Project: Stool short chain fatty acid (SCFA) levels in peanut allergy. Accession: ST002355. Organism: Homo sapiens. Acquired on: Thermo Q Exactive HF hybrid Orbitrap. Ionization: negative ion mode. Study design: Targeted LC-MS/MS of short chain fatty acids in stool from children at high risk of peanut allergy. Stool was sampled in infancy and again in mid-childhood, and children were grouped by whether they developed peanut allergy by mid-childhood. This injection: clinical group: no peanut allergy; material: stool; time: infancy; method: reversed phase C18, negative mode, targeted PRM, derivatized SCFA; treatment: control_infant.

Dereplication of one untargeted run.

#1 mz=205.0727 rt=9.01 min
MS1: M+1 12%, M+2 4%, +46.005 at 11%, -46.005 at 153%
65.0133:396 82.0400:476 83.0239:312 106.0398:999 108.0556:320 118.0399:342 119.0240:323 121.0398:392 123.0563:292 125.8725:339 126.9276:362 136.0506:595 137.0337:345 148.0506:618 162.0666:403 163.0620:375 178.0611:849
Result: The ion is C9H9N4O2-. Confidence 0.93.
Peaks: 82.0400 C3H4N3-; 83.0239 C3H3N2O-; 106.0398 C5H4N3- (C4H5NO2 lost); 108.0556 C5H6N3- (C4H3NO2 lost); 118.0399 C6H4N3- (C3H5NO2 lost); 121.0398 C6H5N2O- (C3H4N2O lost); 123.0563 C6H7N2O- (C3H2N2O lost); 136.0506 C6H6N3O- (C3H3NO lost); 148.0506 C7H6N3O- (C2H3NO lost); 162.0666 C8H8N3O- (HNCO lost); 163.0620 C7H7N4O- (C2H2O lost); 178.0611 C8H8N3O2- (HCN lost)

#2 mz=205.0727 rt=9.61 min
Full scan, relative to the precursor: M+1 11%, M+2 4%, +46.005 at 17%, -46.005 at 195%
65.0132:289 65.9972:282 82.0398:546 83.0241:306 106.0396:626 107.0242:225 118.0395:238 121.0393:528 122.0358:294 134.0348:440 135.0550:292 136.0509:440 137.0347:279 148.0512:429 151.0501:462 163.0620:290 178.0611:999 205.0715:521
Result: The ion is C9H9N4O2-. Confidence 0.93.
Peaks: 83.0241 C3H3N2O-; 107.0242 C5H3N2O- (C4H6N2O lost); 121.0393 C6H5N2O- (C3H4N2O lost); 122.0358 C5H4N3O- (C4H5NO lost); 134.0348 C6H4N3O- (C3H5NO lost); 135.0550 C7H7N2O- (C2H2N2O lost); 136.0509 C6H6N3O- (C3H3NO lost); 137.0347 C6H5N2O2- (C3H4N2 lost); 148.0512 C7H6N3O- (C2H3NO lost); 151.0501 C7H7N2O2- (C2H2N2 lost); 163.0620 C7H7N4O- (C2H2O lost); 178.0611 C8H8N3O2- (HCN lost); 205.0715 precursor

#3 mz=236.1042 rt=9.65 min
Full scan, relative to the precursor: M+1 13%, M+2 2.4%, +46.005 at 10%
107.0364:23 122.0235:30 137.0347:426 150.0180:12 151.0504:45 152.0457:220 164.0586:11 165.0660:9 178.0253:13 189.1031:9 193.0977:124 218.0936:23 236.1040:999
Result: Likely formula C11H15N3O3 ([M-H]-, ion C11H14N3O3-). Likely class: Benzene and substituted derivatives. Confidence 0.96.
Peaks: 122.0235 C6H4NO2-; 137.0347 C6H5N2O2- (C5H9NO lost); 151.0504 C7H7N2O2- (C4H7NO lost); 152.0457 C6H6N3O2- (C5H8O lost); 193.0977 C10H13N2O2- (HNCO lost); 218.0936 C11H12N3O2- (H2O lost); 236.1040 precursor
Structure candidates for C11H15N3O3 [M-H]-, most likely first: 0.25 N'-(4-nitrophenyl)pentanehydrazide, CCCCC(=O)NNc1ccc([N+](=O)[O-])cc1; 0.04 CC(C)CC(=O)NNc1ccc([N+](=O)[O-])cc1 (in silico); 0.71 not listed

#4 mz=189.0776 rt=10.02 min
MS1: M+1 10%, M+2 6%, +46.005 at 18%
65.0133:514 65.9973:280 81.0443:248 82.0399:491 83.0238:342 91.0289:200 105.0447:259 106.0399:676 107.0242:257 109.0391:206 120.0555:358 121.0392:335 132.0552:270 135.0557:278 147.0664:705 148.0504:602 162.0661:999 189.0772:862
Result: The ion is C9H9N4O-. This ion alone may not settle the call. Confidence 0.90.
Peaks: 65.0133 C3HN2-; 65.9973 C3NO-; 82.0399 C3H4N3-; 83.0238 C3H3N2O-; 91.0289 C5H3N2- (C4H6N2O lost); 105.0447 C6H5N2- (C3H4N2O lost); 106.0399 C5H4N3- (C4H5NO lost); 107.0242 C5H3N2O- (C4H6N2 lost); 120.0555 C6H6N3- (C3H3NO lost); 132.0552 C7H6N3- (C2H3NO lost); 135.0557 C7H7N2O- (C2H2N2 lost); 147.0664 C7H7N4- (C2H2O lost); 148.0504 C7H6N3O- (C2H3N lost); 162.0661 C8H8N3O- (HCN lost); 189.0772 precursor

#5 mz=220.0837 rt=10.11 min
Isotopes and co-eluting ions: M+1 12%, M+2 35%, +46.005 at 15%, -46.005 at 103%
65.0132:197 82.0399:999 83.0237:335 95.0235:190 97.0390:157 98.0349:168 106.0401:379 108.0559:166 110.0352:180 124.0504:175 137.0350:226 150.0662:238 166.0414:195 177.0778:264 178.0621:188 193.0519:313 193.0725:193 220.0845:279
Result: The ion is C9H10N5O2-. Confidence 0.94.
Peaks: 82.0399 C3H4N3-; 98.0349 C3H4N3O-; 106.0401 C5H4N3-; 108.0559 C5H6N3-; 110.0352 C4H4N3O-; 124.0504 C5H6N3O- (C4H4N2O lost); 137.0350 C6H5N2O2- (C3H5N3 lost); 150.0662 C7H8N3O- (C2H2N2O lost); 177.0778 C8H9N4O- (HNCO lost); 178.0621 C8H8N3O2- (CH2N2 lost); 193.0725 C8H9N4O2- (HCN lost); 220.0845 precursor

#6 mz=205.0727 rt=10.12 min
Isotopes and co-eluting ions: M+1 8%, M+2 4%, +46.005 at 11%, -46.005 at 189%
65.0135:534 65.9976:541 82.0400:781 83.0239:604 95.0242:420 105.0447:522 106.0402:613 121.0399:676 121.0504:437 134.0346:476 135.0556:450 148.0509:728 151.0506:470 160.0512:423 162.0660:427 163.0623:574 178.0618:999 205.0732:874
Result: The ion is C9H9N4O2-. Confidence 0.93.
Peaks: 65.0135 C3HN2-; 65.9976 C3NO-; 82.0400 C3H4N3-; 83.0239 C3H3N2O-; 95.0242 C4H3N2O-; 105.0447 C6H5N2-; 106.0402 C5H4N3- (C4H5NO2 lost); 121.0399 C6H5N2O- (C3H4N2O lost); 134.0346 C6H4N3O- (C3H5NO lost); 135.0556 C7H7N2O- (C2H2N2O lost); 148.0509 C7H6N3O- (C2H3NO lost); 151.0506 C7H7N2O2- (C2H2N2 lost); 160.0512 C8H6N3O- (CH3NO lost); 162.0660 C8H8N3O- (HNCO lost); 163.0623 C7H7N4O- (C2H2O lost); 178.0618 C8H8N3O2- (HCN lost); 205.0732 precursor

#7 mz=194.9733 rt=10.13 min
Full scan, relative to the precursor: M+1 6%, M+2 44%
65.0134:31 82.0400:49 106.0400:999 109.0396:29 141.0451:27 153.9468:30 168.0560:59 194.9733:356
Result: No confident match or formula.

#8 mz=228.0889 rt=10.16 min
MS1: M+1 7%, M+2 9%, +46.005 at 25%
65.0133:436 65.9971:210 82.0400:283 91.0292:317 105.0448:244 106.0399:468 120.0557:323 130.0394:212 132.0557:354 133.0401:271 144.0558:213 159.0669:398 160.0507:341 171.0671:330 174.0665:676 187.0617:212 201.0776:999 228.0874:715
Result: Likely formula C11H11N5O ([M-H]-, ion C11H10N5O-). Confidence 0.92.
Peaks: 82.0400 C3H4N3-; 91.0292 C5H3N2-; 105.0448 C6H5N2-; 106.0399 C5H4N3-; 120.0557 C6H6N3-; 132.0557 C7H6N3- (C4H4N2O lost); 133.0401 C7H5N2O- (C4H5N3 lost); 144.0558 C8H6N3- (C3H4N2O lost); 159.0669 C8H7N4- (C3H3NO lost); 160.0507 C8H6N3O- (C3H4N2 lost); 171.0671 C9H7N4- (C2H3NO lost); 174.0665 C9H8N3O- (C2H2N2 lost); 187.0617 C9H7N4O- (C2H3N lost); 201.0776 C10H9N4O- (HCN lost); 228.0874 precursor

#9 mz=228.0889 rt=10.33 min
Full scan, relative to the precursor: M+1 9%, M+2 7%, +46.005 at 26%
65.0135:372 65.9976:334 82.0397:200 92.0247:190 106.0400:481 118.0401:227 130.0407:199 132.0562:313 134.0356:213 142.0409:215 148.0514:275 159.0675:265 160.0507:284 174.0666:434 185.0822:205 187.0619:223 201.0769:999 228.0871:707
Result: Likely formula C11H11N5O ([M-H]-, ion C11H10N5O-). Confidence 0.91.
Peaks: 65.0135 C3HN2-; 65.9976 C3NO-; 92.0247 C4H2N3-; 106.0400 C5H4N3-; 118.0401 C6H4N3-; 130.0407 C7H4N3- (C4H6N2O lost); 132.0562 C7H6N3- (C4H4N2O lost); 134.0356 C6H4N3O- (C5H6N2 lost); 148.0514 C7H6N3O- (C4H4N2 lost); 159.0675 C8H7N4- (C3H3NO lost); 160.0507 C8H6N3O- (C3H4N2 lost); 174.0666 C9H8N3O- (C2H2N2 lost); 185.0822 C10H9N4- (HNCO lost); 187.0619 C9H7N4O- (C2H3N lost); 201.0769 C10H9N4O- (HCN lost); 228.0871 precursor

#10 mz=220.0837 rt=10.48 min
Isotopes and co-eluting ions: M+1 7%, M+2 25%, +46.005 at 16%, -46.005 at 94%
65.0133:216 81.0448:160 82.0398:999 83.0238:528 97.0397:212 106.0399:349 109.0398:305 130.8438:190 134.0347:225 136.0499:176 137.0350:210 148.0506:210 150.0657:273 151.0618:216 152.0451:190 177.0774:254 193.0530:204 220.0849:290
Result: The ion is C9H10N5O2-. Confidence 0.94.
Peaks: 65.0133 C3HN2-; 81.0448 C4H5N2-; 82.0398 C3H4N3-; 97.0397 C4H5N2O-; 106.0399 C5H4N3-; 109.0398 C5H5N2O-; 134.0347 C6H4N3O- (C3H6N2O lost); 137.0350 C6H5N2O2- (C3H5N3 lost); 148.0506 C7H6N3O- (C2H4N2O lost); 151.0618 C6H7N4O- (C3H3NO lost); 152.0451 C6H6N3O2- (C3H4N2 lost); 177.0774 C8H9N4O- (HNCO lost); 220.0849 precursor

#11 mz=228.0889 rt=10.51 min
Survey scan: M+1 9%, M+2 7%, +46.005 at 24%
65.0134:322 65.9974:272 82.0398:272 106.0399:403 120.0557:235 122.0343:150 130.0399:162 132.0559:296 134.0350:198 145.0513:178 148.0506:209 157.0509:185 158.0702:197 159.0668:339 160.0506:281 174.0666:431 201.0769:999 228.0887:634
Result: Likely formula C11H11N5O ([M-H]-, ion C11H10N5O-). Confidence 0.91.
Peaks: 65.0134 C3HN2-; 65.9974 C3NO-; 82.0398 C3H4N3-; 106.0399 C5H4N3-; 120.0557 C6H6N3-; 130.0399 C7H4N3- (C4H6N2O lost); 132.0559 C7H6N3- (C4H4N2O lost); 134.0350 C6H4N3O- (C5H6N2 lost); 145.0513 C7H5N4- (C4H5NO lost); 148.0506 C7H6N3O- (C4H4N2 lost); 157.0509 C8H5N4- (C3H5NO lost); 159.0668 C8H7N4- (C3H3NO lost); 160.0506 C8H6N3O- (C3H4N2 lost); 174.0666 C9H8N3O- (C2H2N2 lost); 201.0769 C10H9N4O- (HCN lost); 228.0887 precursor

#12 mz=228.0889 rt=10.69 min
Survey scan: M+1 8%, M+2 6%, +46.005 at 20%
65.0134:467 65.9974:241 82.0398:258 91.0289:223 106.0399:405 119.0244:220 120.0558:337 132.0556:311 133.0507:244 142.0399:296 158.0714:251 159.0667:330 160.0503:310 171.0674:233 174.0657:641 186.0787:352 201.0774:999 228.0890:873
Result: Likely formula C11H11N5O ([M-H]-, ion C11H10N5O-). Confidence 0.93.
Peaks: 65.0134 C3HN2-; 65.9974 C3NO-; 82.0398 C3H4N3-; 91.0289 C5H3N2-; 106.0399 C5H4N3-; 120.0558 C6H6N3-; 132.0556 C7H6N3- (C4H4N2O lost); 133.0507 C6H5N4- (C5H5NO lost); 158.0714 C9H8N3- (C2H2N2O lost); 159.0667 C8H7N4- (C3H3NO lost); 160.0503 C8H6N3O- (C3H4N2 lost); 171.0674 C9H7N4- (C2H3NO lost); 174.0657 C9H8N3O- (C2H2N2 lost); 186.0787 C9H8N5- (C2H2O lost); 201.0774 C10H9N4O- (HCN lost); 228.0890 precursor

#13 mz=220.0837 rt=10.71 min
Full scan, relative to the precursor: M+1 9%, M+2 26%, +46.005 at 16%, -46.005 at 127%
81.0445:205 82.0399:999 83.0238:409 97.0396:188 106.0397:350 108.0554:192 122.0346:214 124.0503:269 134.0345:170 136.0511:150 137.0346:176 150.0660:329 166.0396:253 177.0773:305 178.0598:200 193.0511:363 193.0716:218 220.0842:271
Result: The ion is C9H10N5O2-. Confidence 0.94.
Peaks: 82.0399 C3H4N3-; 97.0396 C4H5N2O-; 108.0554 C5H6N3-; 122.0346 C5H4N3O- (C4H6N2O lost); 124.0503 C5H6N3O- (C4H4N2O lost); 136.0511 C6H6N3O- (C3H4N2O lost); 137.0346 C6H5N2O2- (C3H5N3 lost); 150.0660 C7H8N3O- (C2H2N2O lost); 177.0773 C8H9N4O- (HNCO lost); 193.0716 C8H9N4O2- (HCN lost); 220.0842 precursor

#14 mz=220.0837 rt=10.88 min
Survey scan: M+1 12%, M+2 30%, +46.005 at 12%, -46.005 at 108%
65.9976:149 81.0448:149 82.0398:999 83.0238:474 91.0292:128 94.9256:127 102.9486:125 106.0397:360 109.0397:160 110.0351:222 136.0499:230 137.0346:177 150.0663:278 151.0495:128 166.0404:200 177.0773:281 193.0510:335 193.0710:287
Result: The ion is C9H10N5O2-. Confidence 0.94.
Peaks: 65.9976 C3NO-; 81.0448 C4H5N2-; 82.0398 C3H4N3-; 91.0292 C5H3N2-; 106.0397 C5H4N3-; 109.0397 C5H5N2O-; 110.0351 C4H4N3O-; 137.0346 C6H5N2O2- (C3H5N3 lost); 150.0663 C7H8N3O- (C2H2N2O lost); 151.0495 C5H5N5O-•; 177.0773 C8H9N4O- (HNCO lost)
